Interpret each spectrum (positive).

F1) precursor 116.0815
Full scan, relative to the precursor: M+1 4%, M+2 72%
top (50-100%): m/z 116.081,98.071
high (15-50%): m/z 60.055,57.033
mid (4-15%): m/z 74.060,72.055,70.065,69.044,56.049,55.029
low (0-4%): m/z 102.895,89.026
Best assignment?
Ion C4H10N3O+, likely [M+H]+ of C4H9N3O; structure open. Elutes at 7.2 min. Collision energy 35.
Assigned peaks: 116.081 C4H10N3O+ precursor | 98.071 C4H8N3+ (H2O lost) | 74.060 C3H8NO+ (CH2N2 lost) | 69.044 C3H5N2+ (CH5NO lost) | 57.033 C3H5O+ (CH5N3 lost) | 56.049 C3H6N+ (CH4N2O lost) | 55.029 C2H3N2+ (C2H7NO lost)
Structure candidates for C4H9N3O [M+H]+, most likely first: 34% 2-amino-1,4,5,6-tetrahydropyrimidin-6-ol, NC1=NCCC(O)N1 | 4% 2-(3-oxopropyl)guanidine, NC(N)=NCCC=O | 62% something else

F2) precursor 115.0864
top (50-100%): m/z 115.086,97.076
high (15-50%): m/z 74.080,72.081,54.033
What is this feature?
Ion C5H11N2O+, likely [M+H]+ of C5H10N2O; structure open. Elutes at 7.3 min. Collision energy 35.
Assigned peaks: 115.086 C5H11N2O+ precursor | 97.076 C5H9N2+ (H2O lost) | 72.081 C4H10N+ (HNCO lost) | 54.033 C3H4N+ (C2H7NO lost)

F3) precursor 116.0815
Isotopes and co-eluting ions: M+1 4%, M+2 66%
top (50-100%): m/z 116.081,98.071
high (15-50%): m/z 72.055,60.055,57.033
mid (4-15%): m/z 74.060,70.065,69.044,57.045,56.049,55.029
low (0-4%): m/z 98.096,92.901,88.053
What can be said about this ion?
Ion C4H10N3O+, likely [M+H]+ of C4H9N3O; structure open. Elutes at 7.3 min. Collision energy 35.
Assigned peaks: 116.081 C4H10N3O+ precursor | 98.071 C4H8N3+ (H2O lost) | 74.060 C3H8NO+ (CH2N2 lost) | 69.044 C3H5N2+ (CH5NO lost) | 57.045 C2H5N2+ (C2H5NO lost) | 57.033 C3H5O+ (CH5N3 lost) | 56.049 C3H6N+ (CH4N2O lost) | 55.029 C2H3N2+ (C2H7NO lost)
Structure candidates for C4H9N3O [M+H]+, most likely first: 34% 2-amino-1,4,5,6-tetrahydropyrimidin-6-ol, NC1=NCCC(O)N1 | 4% 2-(3-oxopropyl)guanidine, NC(N)=NCCC=O | 62% something else

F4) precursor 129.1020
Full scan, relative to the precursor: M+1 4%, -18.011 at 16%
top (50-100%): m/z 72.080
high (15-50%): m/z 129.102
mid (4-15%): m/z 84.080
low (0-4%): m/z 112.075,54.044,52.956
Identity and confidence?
The ion is C6H13N2O+. Class: Carboxylic acids and derivatives. Elutes at 7.3 min. Collision energy 35.
Assigned peaks: 129.102 C6H13N2O+ precursor | 84.080 C5H10N+ (CH3NO lost) | 72.080 C4H10N+ (C2H3NO lost)

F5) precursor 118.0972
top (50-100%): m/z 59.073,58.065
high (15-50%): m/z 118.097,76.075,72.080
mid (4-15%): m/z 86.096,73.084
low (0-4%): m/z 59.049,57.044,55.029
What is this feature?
The ion is C4H12N3O+. Elutes at 7.3 min. Collision energy 35.
Assigned peaks: 118.097 C4H12N3O+ precursor | 76.075 C3H10NO+ (CH2N2 lost) | 58.065 C3H8N+ (CH4N2O lost)
Structure candidates for C4H12N3O [M]+, most likely first: 30% (carbamoylamino)-trimethylazanium, C[N+](C)(C)NC(N)=O | 70% something else

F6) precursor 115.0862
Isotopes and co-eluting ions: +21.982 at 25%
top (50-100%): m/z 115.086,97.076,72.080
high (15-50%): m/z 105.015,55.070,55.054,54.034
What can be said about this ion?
Ion C5H11N2O+, likely [M+H]+ of C5H10N2O; structure open. Elutes at 7.3 min. Collision energy 35.
Assigned peaks: 115.086 C5H11N2O+ precursor | 97.076 C5H9N2+ (H2O lost) | 72.080 C4H10N+ (HNCO lost) | 55.054 C4H7+ (CH4N2O lost) | 54.034 C3H4N+ (C2H7NO lost)

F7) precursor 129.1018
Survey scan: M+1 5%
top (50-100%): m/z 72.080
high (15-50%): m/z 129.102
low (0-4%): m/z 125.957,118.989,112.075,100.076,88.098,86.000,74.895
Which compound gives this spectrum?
Ion C6H13N2O+, likely [M+H]+ of C6H12N2O; structure open. Elutes at 7.3 min. Collision energy 35.
Assigned peaks: 129.102 C6H13N2O+ precursor | 72.080 C4H10N+ (C2H3NO lost)
Structure candidates for C6H12N2O [M+H]+, most likely first: 32% 2-amino-1-pyrrolidin-1-ylethanone, NCC(=O)N1CCCC1 | 68% something else

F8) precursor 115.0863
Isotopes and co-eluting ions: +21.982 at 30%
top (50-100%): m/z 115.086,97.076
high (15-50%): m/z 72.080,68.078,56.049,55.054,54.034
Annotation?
Ion C5H11N2O+, likely [M+H]+ of C5H10N2O; structure open. Elutes at 7.4 min. Collision energy 35.
Assigned peaks: 115.086 C5H11N2O+ precursor | 97.076 C5H9N2+ (H2O lost) | 72.080 C4H10N+ (HNCO lost) | 56.049 C3H6N+ (C2H5NO lost) | 55.054 C4H7+ (CH4N2O lost) | 54.034 C3H4N+ (C2H7NO lost)

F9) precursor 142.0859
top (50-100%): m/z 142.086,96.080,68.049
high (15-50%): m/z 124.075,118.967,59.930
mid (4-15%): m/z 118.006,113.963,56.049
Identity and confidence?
The ion is C7H12NO2+. Elutes at 7.4 min. Collision energy 35.
Assigned peaks: 142.086 C7H12NO2+ precursor | 124.075 C7H10NO+ (H2O lost) | 96.080 C6H10N+ (CH2O2 lost) | 68.049 C4H6N+ (C3H6O2 lost) | 56.049 C3H6N+ (C4H6O2 lost)

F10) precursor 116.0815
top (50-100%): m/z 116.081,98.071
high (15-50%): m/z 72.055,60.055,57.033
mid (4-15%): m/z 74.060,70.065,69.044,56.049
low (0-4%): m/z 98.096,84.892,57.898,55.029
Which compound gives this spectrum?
Ion C4H10N3O+, likely [M+H]+ of C4H9N3O; structure open. Elutes at 7.4 min. Collision energy 35.
Assigned peaks: 116.081 C4H10N3O+ precursor | 98.071 C4H8N3+ (H2O lost) | 69.044 C3H5N2+ (CH5NO lost) | 57.033 C3H5O+ (CH5N3 lost) | 56.049 C3H6N+ (CH4N2O lost)
Structure candidates for C4H9N3O [M+H]+, most likely first: 34% 2-amino-1,4,5,6-tetrahydropyrimidin-6-ol, NC1=NCCC(O)N1 | 4% 2-(3-oxopropyl)guanidine, NC(N)=NCCC=O | 62% something else

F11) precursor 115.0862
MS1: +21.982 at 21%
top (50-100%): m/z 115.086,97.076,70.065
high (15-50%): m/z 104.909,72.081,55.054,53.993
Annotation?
The ion is C5H11N2O+. Class: Carboxylic acids and derivatives. Elutes at 7.4 min. Collision energy 35.
Assigned peaks: 115.086 C5H11N2O+ precursor | 97.076 C5H9N2+ (H2O lost) | 72.081 C4H10N+ (HNCO lost) | 70.065 C4H8N+ (CH3NO lost) | 55.054 C4H7+ (CH4N2O lost)
Structure candidates, most likely first: 30% 3-aminopiperidin-2-one, NC1CCCNC1=O as [M+H]+ | 18% Ornithine, NCCCC(N)C(=O)O as [M+H-H2O]+ | 52% something else

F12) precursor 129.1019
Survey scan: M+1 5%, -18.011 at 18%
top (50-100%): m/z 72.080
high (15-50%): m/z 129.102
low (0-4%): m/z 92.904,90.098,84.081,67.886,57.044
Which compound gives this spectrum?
Ion C6H13N2O+, likely [M+H]+ of C6H12N2O; structure open. Class: Carboxylic acids and derivatives. Elutes at 7.4 min. Collision energy 35.
Assigned peaks: 129.102 C6H13N2O+ precursor | 72.080 C4H10N+ (C2H3NO lost)

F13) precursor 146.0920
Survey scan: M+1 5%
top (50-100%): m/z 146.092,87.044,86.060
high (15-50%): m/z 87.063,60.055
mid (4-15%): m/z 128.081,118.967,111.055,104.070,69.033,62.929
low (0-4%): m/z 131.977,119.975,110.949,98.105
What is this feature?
Ion C5H12N3O2+, likely [M+H]+ of C5H11N3O2; structure open. Elutes at 7.4 min. Collision energy 35.
Assigned peaks: 146.092 C5H12N3O2+ precursor | 128.081 C5H10N3O+ (H2O lost) | 111.055 C5H7N2O+ (H2O + NH3 lost) | 104.070 C4H10NO2+ (CH2N2 lost) | 87.044 C4H7O2+ (CH5N3 lost) | 86.060 C4H8NO+ (CH4N2O lost) | 69.033 C4H5O+ (CH7N3O lost)
Structure candidates for C5H11N3O2 [M+H]+, most likely first: 40% 4-guanidinobutanoic acid, NC(N)=NCCCC(=O)O | 9% 4-(hydrazinylmethylideneamino)butanoic acid, NN=CNCCCC(=O)O | 51% something else

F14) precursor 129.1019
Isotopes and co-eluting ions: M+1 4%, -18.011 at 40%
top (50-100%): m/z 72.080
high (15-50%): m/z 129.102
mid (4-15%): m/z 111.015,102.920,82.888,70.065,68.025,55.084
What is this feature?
The ion is C6H13N2O+. Elutes at 7.5 min. Collision energy 35.
Assigned peaks: 129.102 C6H13N2O+ precursor | 72.080 C4H10N+ (C2H3NO lost) | 70.065 C4H8N+ (C2H5NO lost)

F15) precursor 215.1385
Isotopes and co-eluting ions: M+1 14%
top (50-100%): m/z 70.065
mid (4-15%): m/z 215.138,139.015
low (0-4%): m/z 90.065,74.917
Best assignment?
The ion is C10H19N2O3+. Class: Carboxylic acids and derivatives. Elutes at 7.5 min. Collision energy 35.
Assigned peaks: 215.138 C10H19N2O3+ precursor | 70.065 C4H8N+
Structure candidates for C10H18N2O3 [M+H]+, most likely first: 15% H-Pro-Val-OH, CC(C)C(NC(=O)C1CCCN1)C(=O)O | 85% something else

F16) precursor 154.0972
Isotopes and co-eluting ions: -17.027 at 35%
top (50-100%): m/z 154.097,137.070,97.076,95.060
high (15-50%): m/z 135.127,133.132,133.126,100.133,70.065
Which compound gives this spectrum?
Ion C7H12N3O+, likely [M+H]+ of C7H11N3O; structure open. Elutes at 7.5 min. Collision energy 35.
Assigned peaks: 154.097 C7H12N3O+ precursor | 137.070 C7H9N2O+ (NH3 lost) | 97.076 C5H9N2+ (C2H3NO lost) | 95.060 C5H7N2+ (C2H5NO lost) | 70.065 C4H8N+ (C3H4N2O lost)
Structure candidates for C7H11N3O [M+H]+, most likely first: 13% 1-(2-aminoacetyl)pyrrolidine-2-carbonitrile, N#CC1CCCN1C(=O)CN | 87% something else

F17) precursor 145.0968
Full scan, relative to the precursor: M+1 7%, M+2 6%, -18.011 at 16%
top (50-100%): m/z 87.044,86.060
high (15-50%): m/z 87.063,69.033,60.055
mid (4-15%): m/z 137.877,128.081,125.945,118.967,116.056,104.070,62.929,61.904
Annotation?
Ion C6H13N2O2+, likely [M+H]+ of C6H12N2O2; structure open. Elutes at 7.5 min. Collision energy 35.
Assigned peaks: 104.070 C4H10NO2+ (C2H3N lost) | 87.044 C4H7O2+ (C2H6N2 lost) | 86.060 C4H8NO+ (C2H5NO lost) | 69.033 C4H5O+ (C2H8N2O lost)
Structure candidates for C6H12N2O2 [M+H]+, most likely first: 22% CC(N)=NCCCC(=O)O (in silico) | 78% something else

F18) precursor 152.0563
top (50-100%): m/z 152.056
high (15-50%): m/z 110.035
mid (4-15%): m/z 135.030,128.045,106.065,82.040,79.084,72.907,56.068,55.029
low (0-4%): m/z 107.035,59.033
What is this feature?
The ion is C5H6N5O+. Class: Imidazopyrimidines. Elutes at 7.5 min. Collision energy 35.
Assigned peaks: 152.056 C5H6N5O+ precursor | 135.030 C5H3N4O+ (NH3 lost) | 110.035 C4H4N3O+ (CH2N2 lost) | 107.035 C4H3N4+ (CH3NO lost) | 82.040 C3H4N3+ (C2H2N2O lost) | 55.029 C2H3N2+ (C3H3N3O lost)

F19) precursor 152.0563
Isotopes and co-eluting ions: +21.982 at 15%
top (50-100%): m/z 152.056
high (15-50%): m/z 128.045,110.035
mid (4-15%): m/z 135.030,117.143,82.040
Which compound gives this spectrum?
The ion is C5H6N5O+. Elutes at 7.6 min. Collision energy 35.
Assigned peaks: 152.056 C5H6N5O+ precursor | 135.030 C5H3N4O+ (NH3 lost) | 110.035 C4H4N3O+ (CH2N2 lost) | 82.040 C3H4N3+ (C2H2N2O lost)

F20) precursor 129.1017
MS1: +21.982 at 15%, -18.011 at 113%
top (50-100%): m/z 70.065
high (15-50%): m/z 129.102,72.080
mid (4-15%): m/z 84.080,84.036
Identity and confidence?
Ion C6H13N2O+, likely [M+H]+ of C6H12N2O; structure open. Class: Carboxylic acids and derivatives. Elutes at 7.6 min. Collision energy 35.
Assigned peaks: 129.102 C6H13N2O+ precursor | 84.080 C5H10N+ (CH3NO lost) | 72.080 C4H10N+ (C2H3NO lost) | 70.065 C4H8N+ (C2H5NO lost)

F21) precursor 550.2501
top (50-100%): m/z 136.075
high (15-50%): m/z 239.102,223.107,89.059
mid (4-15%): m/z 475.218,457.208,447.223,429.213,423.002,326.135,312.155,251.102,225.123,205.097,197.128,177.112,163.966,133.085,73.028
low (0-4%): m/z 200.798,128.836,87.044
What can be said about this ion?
Ion C25H36N5O9+, likely [M+H]+ of C25H35N5O9; structure open. Elutes at 7.6 min. Collision energy 35.
Assigned peaks: 475.218 C23H31N4O7+ (C2H5NO2 lost) | 447.223 C22H31N4O6+ | 312.155 C14H22N3O5+ | 251.102 C12H15N2O4+ | 239.102 C11H15N2O4+ | 225.123 C11H17N2O3+ | 223.107 C11H15N2O3+ | 205.097 C11H13N2O2+ | 197.128 C10H17N2O2+ | 177.112 C8H17O4+ | 136.075 C8H10NO+ | 133.085 C6H13O3+ | 89.059 C4H9O2+ | 73.028 C3H5O2+

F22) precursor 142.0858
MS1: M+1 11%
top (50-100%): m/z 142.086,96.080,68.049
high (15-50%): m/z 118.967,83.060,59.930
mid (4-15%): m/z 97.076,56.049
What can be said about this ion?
Ion C7H12NO2+, likely [M+H]+ of C7H11NO2; structure open. Elutes at 7.6 min. Collision energy 35.
Assigned peaks: 142.086 C7H12NO2+ precursor | 96.080 C6H10N+ (CH2O2 lost) | 68.049 C4H6N+ (C3H6O2 lost) | 56.049 C3H6N+ (C4H6O2 lost)

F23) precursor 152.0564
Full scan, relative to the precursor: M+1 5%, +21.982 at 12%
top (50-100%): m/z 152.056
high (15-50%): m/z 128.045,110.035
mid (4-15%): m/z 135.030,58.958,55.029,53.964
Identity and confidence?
The ion is C5H6N5O+. Elutes at 7.7 min. Collision energy 35.
Assigned peaks: 152.056 C5H6N5O+ precursor | 135.030 C5H3N4O+ (NH3 lost) | 110.035 C4H4N3O+ (CH2N2 lost) | 55.029 C2H3N2+ (C3H3N3O lost)

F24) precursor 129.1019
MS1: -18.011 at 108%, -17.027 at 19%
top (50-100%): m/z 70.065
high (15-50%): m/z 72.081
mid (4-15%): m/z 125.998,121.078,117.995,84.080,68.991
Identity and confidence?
Ion C6H13N2O+, likely [M+H]+ of C6H12N2O; structure open. Class: Carboxylic acids and derivatives. Elutes at 7.7 min. Collision energy 35.
Assigned peaks: 84.080 C5H10N+ (CH3NO lost) | 72.081 C4H10N+ (C2H3NO lost) | 70.065 C4H8N+ (C2H5NO lost)

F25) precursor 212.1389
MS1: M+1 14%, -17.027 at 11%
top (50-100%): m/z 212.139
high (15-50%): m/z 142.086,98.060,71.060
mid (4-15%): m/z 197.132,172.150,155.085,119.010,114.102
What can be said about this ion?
The ion is C10H18N3O2+. Elutes at 7.7 min. Collision energy 35.
Assigned peaks: 212.139 C10H18N3O2+ precursor | 142.086 C7H12NO2+ (C3H6N2 lost) | 114.102 C5H12N3+ (C5H6O2 lost) | 98.060 C5H8NO+ | 71.060 C3H7N2+

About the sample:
Source: Homo sapiens
MS platform: Obitrap ID-X Tribrid
Study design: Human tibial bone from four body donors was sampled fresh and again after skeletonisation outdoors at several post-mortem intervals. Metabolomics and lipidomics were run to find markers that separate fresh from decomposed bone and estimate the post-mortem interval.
Clinical group: deceased body donor
Material: tibial bone
Time: 219 days post-mortem
Decomposition stage: Skeletonised
Method: HILIC, positive ESI, metabolomics
Project: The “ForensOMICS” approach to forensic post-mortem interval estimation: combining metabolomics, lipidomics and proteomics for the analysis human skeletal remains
